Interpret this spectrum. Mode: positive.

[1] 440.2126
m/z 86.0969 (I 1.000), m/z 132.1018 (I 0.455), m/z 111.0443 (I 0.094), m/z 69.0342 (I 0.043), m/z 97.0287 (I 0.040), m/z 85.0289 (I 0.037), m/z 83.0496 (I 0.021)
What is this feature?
Ion formula probably C18H34NO11+. Energy setting: 27.5.
Peak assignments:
69.0342 C4H5O+
86.0969 C5H12N+
97.0287 C5H5O2+
111.0443 C6H7O2+
132.1018 C6H14NO2+

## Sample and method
Organism listed for the study: Alsophila spinulosa
MS platform: Q Exactive
Title: Reference metabolome of Alsophila spinulosa, several tissues, redundant spectra removed
